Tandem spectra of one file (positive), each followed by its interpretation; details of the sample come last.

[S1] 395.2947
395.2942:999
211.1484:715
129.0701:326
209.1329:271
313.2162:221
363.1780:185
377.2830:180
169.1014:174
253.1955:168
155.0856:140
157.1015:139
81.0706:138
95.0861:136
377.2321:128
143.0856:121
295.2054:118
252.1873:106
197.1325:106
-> The ion is C27H39O2+. Possibly formed in the source. Confidence 0.98. RT 7.1 min.
Assigned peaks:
  m/z 81.0706 C6H9+
  m/z 95.0861 C7H11+
  m/z 129.0701 C10H9+
  m/z 143.0856 C11H11+
  m/z 155.0856 C12H11+
  m/z 157.1015 C12H13+
  m/z 169.1014 C13H13+
  m/z 197.1325 C15H17+ loss of C12H22O2
  m/z 209.1329 C16H17+ loss of C11H22O2
  m/z 211.1484 C16H19+ loss of C11H20O2
  m/z 252.1873 C19H24+•
  m/z 253.1955 C19H25+ loss of C8H14O2
  m/z 295.2054 C21H27O+ loss of C6H12O
  m/z 313.2162 C21H29O2+ loss of C6H10
  m/z 377.2830 C27H37O+ loss of H2O
  m/z 395.2942 C27H39O2+ (precursor)

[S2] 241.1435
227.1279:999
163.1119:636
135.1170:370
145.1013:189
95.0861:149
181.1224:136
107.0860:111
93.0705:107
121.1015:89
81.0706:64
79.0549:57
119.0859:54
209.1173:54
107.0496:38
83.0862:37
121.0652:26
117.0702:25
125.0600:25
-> Likely formula C13H20O4 ([M+H]+, ion C13H21O4+). Confidence 0.99. RT 7.1 min.
Assigned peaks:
  m/z 79.0549 C6H7+ loss of C7H14O4
  m/z 81.0706 C6H9+ loss of C7H12O4
  m/z 93.0705 C7H9+ loss of C6H12O4
  m/z 95.0861 C7H11+ loss of C6H10O4
  m/z 107.0860 C8H11+ loss of C5H10O4
  m/z 119.0859 C9H11+ loss of C4H10O4
  m/z 121.1015 C9H13+ loss of C4H8O4
  m/z 135.1170 C10H15+ loss of C3H6O4
  m/z 145.1013 C11H13+ loss of C2H8O4
  m/z 163.1119 C11H15O+ loss of C2H6O3
  m/z 181.1224 C11H17O2+ loss of C2H4O2
  m/z 209.1173 C12H17O3+ loss of CH4O
  m/z 227.1279 C12H19O4+ loss of CH2

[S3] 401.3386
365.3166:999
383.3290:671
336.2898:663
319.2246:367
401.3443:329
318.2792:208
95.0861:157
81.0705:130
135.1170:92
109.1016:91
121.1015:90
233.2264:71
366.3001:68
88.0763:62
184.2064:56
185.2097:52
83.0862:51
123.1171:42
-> The ion is C22H45N2O4+. Confidence 0.99. RT 7.1 min.
Assigned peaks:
  m/z 81.0705 C6H9+
  m/z 83.0862 C6H11+
  m/z 88.0763 C4H10NO+
  m/z 95.0861 C7H11+
  m/z 109.1016 C8H13+
  m/z 121.1015 C9H13+
  m/z 123.1171 C9H15+
  m/z 135.1170 C10H15+
  m/z 184.2064 C12H26N+
  m/z 318.2792 C21H36NO+ loss of CH9NO3
  m/z 336.2898 C21H38NO2+ loss of CH7NO2
  m/z 365.3166 C22H41N2O2+ loss of 2 H2O
  m/z 366.3001 C22H40NO3+ loss of H2O + NH3
  m/z 383.3290 C22H43N2O3+ loss of H2O

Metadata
Organism or sample type: Mus musculus
MS platform: Q Exactive
Study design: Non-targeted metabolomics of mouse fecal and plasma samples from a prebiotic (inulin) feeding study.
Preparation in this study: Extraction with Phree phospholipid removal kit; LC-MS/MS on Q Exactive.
This injection: treatment: inulin prebiotic; extract: Phree phospholipid removal kit; material: feces
Data set: Plasma and Fecal Samples
Accession: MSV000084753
